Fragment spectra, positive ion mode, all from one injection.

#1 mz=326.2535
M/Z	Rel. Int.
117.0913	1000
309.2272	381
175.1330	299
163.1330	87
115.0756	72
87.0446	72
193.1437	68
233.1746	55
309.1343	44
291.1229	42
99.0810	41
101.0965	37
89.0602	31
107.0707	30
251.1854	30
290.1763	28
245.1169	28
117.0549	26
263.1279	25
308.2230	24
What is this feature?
Ion C15H36NO6+, likely [M+NH4]+ of C15H32O6; structure open. Likely class: Organooxygen compounds. Retention 5.5 min.
Peak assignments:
  87.0446 C4H7O2+
  99.0810 C6H11O+
  115.0756 C6H11O2+
  117.0913 C6H13O2+
  163.1330 C8H19O3+
  175.1330 C9H19O3+
  193.1437 C9H21O4+
  233.1746 C12H25O4+
  309.2272 C15H33O6+

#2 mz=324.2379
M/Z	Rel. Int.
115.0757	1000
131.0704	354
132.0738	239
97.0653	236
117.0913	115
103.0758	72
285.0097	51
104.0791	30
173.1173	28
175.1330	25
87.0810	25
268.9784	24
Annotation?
Ion C15H34NO6+, likely [M+NH4]+ of C15H30O6; structure open. Retention 5.7 min.
Peak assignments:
  97.0653 C6H9O+
  103.0758 C5H11O2+
  115.0757 C6H11O2+
  117.0913 C6H13O2+
  131.0704 C6H11O3+

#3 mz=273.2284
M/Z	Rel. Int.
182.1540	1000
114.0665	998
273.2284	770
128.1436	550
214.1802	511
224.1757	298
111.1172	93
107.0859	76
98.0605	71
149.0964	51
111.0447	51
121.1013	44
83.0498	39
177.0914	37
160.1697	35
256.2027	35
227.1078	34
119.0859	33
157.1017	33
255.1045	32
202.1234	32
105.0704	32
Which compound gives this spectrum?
Ion C13H29N4O2+, likely [M+H]+ of C13H28N4O2; structure open. Retention 5.7 min.
Peak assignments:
  98.0605 C5H8NO+
  107.0859 C8H11+
  111.0447 C6H7O2+
  111.1172 C8H15+
  114.0665 C4H8N3O+
  121.1013 C9H13+
  128.1436 C8H18N+
  149.0964 C10H13O+
  182.1540 C11H20NO+
  214.1802 C12H24NO2+
  224.1757 C12H22N3O+
  273.2284 C13H29N4O2+ (precursor)

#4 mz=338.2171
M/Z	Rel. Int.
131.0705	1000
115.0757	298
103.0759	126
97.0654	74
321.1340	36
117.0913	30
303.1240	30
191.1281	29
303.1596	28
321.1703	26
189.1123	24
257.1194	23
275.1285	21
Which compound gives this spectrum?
Ion C15H32NO7+, likely [M+NH4]+ of C15H28O7; structure open. Retention 5.7 min.
Peak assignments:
  97.0654 C6H9O+
  103.0759 C5H11O2+
  115.0757 C6H11O2+
  131.0705 C6H11O3+

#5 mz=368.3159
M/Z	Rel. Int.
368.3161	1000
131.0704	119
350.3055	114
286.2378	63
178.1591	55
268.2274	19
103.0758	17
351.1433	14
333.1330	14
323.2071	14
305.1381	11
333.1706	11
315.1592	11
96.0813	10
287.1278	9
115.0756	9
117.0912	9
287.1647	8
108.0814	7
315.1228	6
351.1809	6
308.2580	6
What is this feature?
Ion C22H42NO3+, likely [M+H]+ of C22H41NO3; structure open. Retention 5.8 min.
Peak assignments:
  96.0813 C6H10N+
  103.0758 C5H11O2+
  108.0814 C7H10N+
  115.0756 C6H11O2+
  117.0912 C6H13O2+
  131.0704 C6H11O3+
  178.1591 C12H20N+
  268.2274 C16H30NO2+
  286.2378 C16H32NO3+
  350.3055 C22H40NO2+
  368.3161 C22H42NO3+ (precursor)

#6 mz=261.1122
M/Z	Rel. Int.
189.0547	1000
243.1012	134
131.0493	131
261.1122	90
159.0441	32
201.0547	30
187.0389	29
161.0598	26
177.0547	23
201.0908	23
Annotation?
The ion is C15H17O4+. Likely class: Coumarins and derivatives. Retention 5.8 min.
Peak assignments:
  131.0493 C9H7O+
  189.0547 C11H9O3+
  261.1122 C15H17O4+ (precursor)
Candidates, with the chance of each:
  Meranzin, COc1ccc2ccc(=O)oc2c1CC(O)C(C)(C)O as [M+H-H2O]+, p=30%
  Isomeranzin, COc1ccc2ccc(=O)oc2c1CC(=O)C(C)C as [M+H]+, p=16%
  Meranzin, COc1ccc2ccc(=O)oc2c1CC1OC1(C)C as [M+H]+, p=14%
  other, p=40%

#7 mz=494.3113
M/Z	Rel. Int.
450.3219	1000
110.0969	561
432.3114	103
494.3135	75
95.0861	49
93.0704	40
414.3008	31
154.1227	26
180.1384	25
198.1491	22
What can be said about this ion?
Best ion formula, uncertain: C27H44NO7+. Retention 5.8 min.
Peak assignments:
  95.0861 C7H11+
  110.0969 C7H12N+
  432.3114 C26H42NO4+
  450.3219 C26H44NO5+
  494.3135 C27H44NO7+ (precursor)

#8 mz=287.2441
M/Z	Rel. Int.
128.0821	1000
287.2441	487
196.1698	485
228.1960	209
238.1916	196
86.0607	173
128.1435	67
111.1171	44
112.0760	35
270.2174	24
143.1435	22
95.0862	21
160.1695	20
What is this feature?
Ion C14H31N4O2+, likely [M+H]+ of C14H30N4O2; structure open. Retention 5.9 min.
Peak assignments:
  86.0607 C4H8NO+
  111.1171 C8H15+
  128.0821 C5H10N3O+
  128.1435 C8H18N+
  196.1698 C12H22NO+
  228.1960 C13H26NO2+
  238.1916 C13H24N3O+
  287.2441 C14H31N4O2+ (precursor)

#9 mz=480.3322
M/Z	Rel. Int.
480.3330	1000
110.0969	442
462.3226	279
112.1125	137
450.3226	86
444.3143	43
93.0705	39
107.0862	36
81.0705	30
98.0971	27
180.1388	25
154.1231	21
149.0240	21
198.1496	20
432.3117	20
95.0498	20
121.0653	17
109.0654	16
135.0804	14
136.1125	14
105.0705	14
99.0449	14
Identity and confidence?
The ion is C27H46NO6+. Likely class: Steroids and steroid derivatives. Retention 5.9 min.
Peak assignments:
  81.0705 C6H9+
  93.0705 C7H9+
  95.0498 C6H7O+
  98.0971 C6H12N+
  107.0862 C8H11+
  110.0969 C7H12N+
  112.1125 C7H14N+
  149.0240 C8H5O3+
  154.1231 C9H16NO+
  180.1388 C11H18NO+
  198.1496 C11H20NO2+
  432.3117 C26H42NO4+
  450.3226 C26H44NO5+
  462.3226 C27H44NO5+
  480.3330 C27H46NO6+ (precursor)

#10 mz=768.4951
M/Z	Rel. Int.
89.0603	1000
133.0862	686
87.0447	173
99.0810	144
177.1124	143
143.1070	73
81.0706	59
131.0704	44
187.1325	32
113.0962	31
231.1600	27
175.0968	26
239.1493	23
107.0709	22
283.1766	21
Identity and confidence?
Ion C34H74NO17+, likely [M+NH4]+ of C34H70O17; structure open. Retention 5.9 min.
Peak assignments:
  81.0706 C6H9+
  87.0447 C4H7O2+
  89.0603 C4H9O2+
  99.0810 C6H11O+
  131.0704 C6H11O3+
  133.0862 C6H13O3+
  143.1070 C8H15O2+
  177.1124 C8H17O4+
Candidates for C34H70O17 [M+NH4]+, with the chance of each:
  CCC(CO)(COCCOCCOCCOCCOCCOCCOCCO)COCCOCCOCCOCCOCCOCCOCCO (in silico), p=7%
  CCC(COCCOCCOCCOCCO)(COCCOCCOCCOCCOCCO)COCCOCCOCCOCCOCCO (in silico), p=4%
  other, p=89%

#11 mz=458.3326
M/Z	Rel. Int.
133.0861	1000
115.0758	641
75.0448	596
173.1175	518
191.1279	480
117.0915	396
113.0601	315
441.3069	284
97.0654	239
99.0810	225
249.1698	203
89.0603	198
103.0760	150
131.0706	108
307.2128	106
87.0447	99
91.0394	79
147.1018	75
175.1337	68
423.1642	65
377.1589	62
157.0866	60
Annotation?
Ion C21H48NO9+, likely [M+NH4]+ of C21H44O9; structure open. Likely class: Organooxygen compounds. Retention 5.9 min.
Peak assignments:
  75.0448 C3H7O2+
  87.0447 C4H7O2+
  89.0603 C4H9O2+
  91.0394 C3H7O3+
  97.0654 C6H9O+
  99.0810 C6H11O+
  103.0760 C5H11O2+
  113.0601 C6H9O2+
  115.0758 C6H11O2+
  117.0915 C6H13O2+
  131.0706 C6H11O3+
  133.0861 C6H13O3+
  147.1018 C7H15O3+
  157.0866 C8H13O3+
  173.1175 C9H17O3+
  175.1337 C9H19O3+
  191.1279 C9H19O4+
  249.1698 C12H25O5+
  441.3069 C21H45O9+

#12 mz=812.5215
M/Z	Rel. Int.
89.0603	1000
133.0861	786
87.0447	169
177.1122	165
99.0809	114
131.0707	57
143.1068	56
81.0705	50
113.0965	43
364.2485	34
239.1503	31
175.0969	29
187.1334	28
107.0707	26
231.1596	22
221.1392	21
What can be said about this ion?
Ion C36H78NO18+, likely [M+NH4]+ of C36H74O18; structure open. Retention 6.0 min.
Peak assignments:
  81.0705 C6H9+
  87.0447 C4H7O2+
  89.0603 C4H9O2+
  99.0809 C6H11O+
  113.0965 C7H13O+
  131.0707 C6H11O3+
  133.0861 C6H13O3+
  143.1068 C8H15O2+
  177.1122 C8H17O4+
Candidates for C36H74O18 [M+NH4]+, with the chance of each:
  CCC(COCCOCCOCCOCCOCCO)(COCCOCCOCCOCCOCCO)COCCOCCOCCOCCOCCO, p=30%
  CCC(COCCOCCOCCOCCO)(COCCOCCOCCOCCO)COCCOCCOCCOCCOCCOCCOCCO (in silico), p=5%
  CCC(CO)(COCCOCCOCCOCCOCCOCCOCCO)COCCOCCOCCOCCOCCOCCOCCOCCO (in silico), p=4%
  other, p=61%

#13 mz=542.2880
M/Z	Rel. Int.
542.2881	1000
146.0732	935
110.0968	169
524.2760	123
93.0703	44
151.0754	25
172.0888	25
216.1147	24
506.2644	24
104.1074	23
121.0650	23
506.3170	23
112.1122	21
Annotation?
No annotation. Retention 6.0 min.

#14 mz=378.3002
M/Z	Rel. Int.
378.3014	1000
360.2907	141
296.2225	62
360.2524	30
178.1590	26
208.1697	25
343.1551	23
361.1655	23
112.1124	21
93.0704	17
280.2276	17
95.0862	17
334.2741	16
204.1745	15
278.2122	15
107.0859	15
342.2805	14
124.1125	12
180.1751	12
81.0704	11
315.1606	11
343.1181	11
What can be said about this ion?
The ion is C23H40NO3+. Retention 6.0 min.
Peak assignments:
  81.0704 C6H9+
  93.0704 C7H9+
  95.0862 C7H11+
  107.0859 C8H11+
  112.1124 C7H14N+
  124.1125 C8H14N+
  178.1590 C12H20N+
  180.1751 C12H22N+
  204.1745 C14H22N+
  208.1697 C13H22NO+
  278.2122 C17H28NO2+
  280.2276 C17H30NO2+
  296.2225 C17H30NO3+
  334.2741 C21H36NO2+
  342.2805 C23H36NO+
  360.2907 C23H38NO2+
  378.3014 C23H40NO3+ (precursor)

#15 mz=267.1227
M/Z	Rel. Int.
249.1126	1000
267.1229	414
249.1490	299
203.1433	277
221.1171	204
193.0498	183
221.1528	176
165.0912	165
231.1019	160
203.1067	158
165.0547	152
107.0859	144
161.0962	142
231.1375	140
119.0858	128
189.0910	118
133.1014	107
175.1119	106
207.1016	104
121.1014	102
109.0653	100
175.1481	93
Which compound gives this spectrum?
The ion is C14H19O5+. Retention 6.1 min.
Peak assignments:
  107.0859 C8H11+
  109.0653 C7H9O+
  119.0858 C9H11+
  121.1014 C9H13+
  133.1014 C10H13+
  161.0962 C11H13O+
  165.0547 C9H9O3+
  165.0912 C10H13O2+
  175.1119 C12H15O+
  189.0910 C12H13O2+
  193.0498 C10H9O4+
  203.1067 C13H15O2+
  207.1016 C12H15O3+
  221.1171 C13H17O3+
  231.1019 C14H15O3+
  249.1126 C14H17O4+
  267.1229 C14H19O5+ (precursor)

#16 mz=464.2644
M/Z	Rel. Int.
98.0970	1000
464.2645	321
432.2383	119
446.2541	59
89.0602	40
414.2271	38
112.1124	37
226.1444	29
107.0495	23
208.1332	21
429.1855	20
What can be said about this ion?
The ion is C25H38NO7+. Retention 6.1 min.
Peak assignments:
  98.0970 C6H12N+
  432.2383 C24H34NO6+
  446.2541 C25H36NO6+
  464.2645 C25H38NO7+ (precursor)

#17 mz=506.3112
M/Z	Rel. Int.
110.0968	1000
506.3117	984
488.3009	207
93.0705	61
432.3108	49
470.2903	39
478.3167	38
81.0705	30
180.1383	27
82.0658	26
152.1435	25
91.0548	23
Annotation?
Best ion formula, uncertain: C28H44NO7+. Retention 6.2 min.
Peak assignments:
  93.0705 C7H9+
  110.0968 C7H12N+
  432.3108 C26H42NO4+
  488.3009 C28H42NO6+
  506.3117 C28H44NO7+ (precursor)

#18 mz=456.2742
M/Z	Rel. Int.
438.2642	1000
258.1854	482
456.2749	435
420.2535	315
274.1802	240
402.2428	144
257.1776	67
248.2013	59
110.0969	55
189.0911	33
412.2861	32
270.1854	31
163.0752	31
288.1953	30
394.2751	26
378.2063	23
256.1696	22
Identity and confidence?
The ion is C27H38NO5+. Retention 6.2 min.
Peak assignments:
  110.0969 C7H12N+
  248.2013 C16H26NO+
  258.1854 C17H24NO+
  274.1802 C17H24NO2+
  402.2428 C27H32NO2+
  420.2535 C27H34NO3+
  438.2642 C27H36NO4+
  456.2749 C27H38NO5+ (precursor)

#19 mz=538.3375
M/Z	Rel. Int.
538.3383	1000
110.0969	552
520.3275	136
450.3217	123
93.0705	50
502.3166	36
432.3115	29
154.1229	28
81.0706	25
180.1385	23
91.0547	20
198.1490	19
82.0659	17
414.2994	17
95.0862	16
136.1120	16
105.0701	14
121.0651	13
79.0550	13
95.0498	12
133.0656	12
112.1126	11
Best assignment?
The ion is C29H48NO8+. Retention 6.2 min.
Peak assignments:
  81.0706 C6H9+
  93.0705 C7H9+
  110.0969 C7H12N+
  154.1229 C9H16NO+
  180.1385 C11H18NO+
  432.3115 C26H42NO4+
  450.3217 C26H44NO5+
  502.3166 C29H44NO6+
  520.3275 C29H46NO7+
  538.3383 C29H48NO8+ (precursor)

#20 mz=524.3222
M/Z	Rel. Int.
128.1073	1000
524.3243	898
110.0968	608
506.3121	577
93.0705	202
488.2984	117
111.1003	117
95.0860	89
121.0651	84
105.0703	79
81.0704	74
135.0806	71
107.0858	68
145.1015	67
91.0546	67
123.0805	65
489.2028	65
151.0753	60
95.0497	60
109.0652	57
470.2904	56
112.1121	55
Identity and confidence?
Best ion formula, uncertain: C28H46NO8+. Retention 6.2 min.
Peak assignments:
  81.0704 C6H9+
  91.0546 C7H7+
  93.0705 C7H9+
  95.0497 C6H7O+
  95.0860 C7H11+
  105.0703 C8H9+
  107.0858 C8H11+
  109.0652 C7H9O+
  110.0968 C7H12N+
  112.1121 C7H14N+
  121.0651 C8H9O+
  123.0805 C8H11O+
  128.1073 C7H14NO+
  135.0806 C9H11O+
  145.1015 C11H13+
  151.0753 C9H11O2+
  470.2904 C28H40NO5+
  506.3121 C28H44NO7+
  524.3243 C28H46NO8+ (precursor)

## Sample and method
Source given for the study: environmental samples
Instrument: Q Exactive
Preparation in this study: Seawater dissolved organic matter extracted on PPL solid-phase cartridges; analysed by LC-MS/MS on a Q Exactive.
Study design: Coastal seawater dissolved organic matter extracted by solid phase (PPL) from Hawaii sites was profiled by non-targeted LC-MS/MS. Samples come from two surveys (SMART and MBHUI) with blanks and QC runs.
Setting: coastal survey (SMART)
Material: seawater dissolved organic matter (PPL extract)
Extract: PPL solid phase extraction
Title: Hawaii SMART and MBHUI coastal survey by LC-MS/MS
Tags: DOM, Hawaii, Non-targeted LC-MS/MS
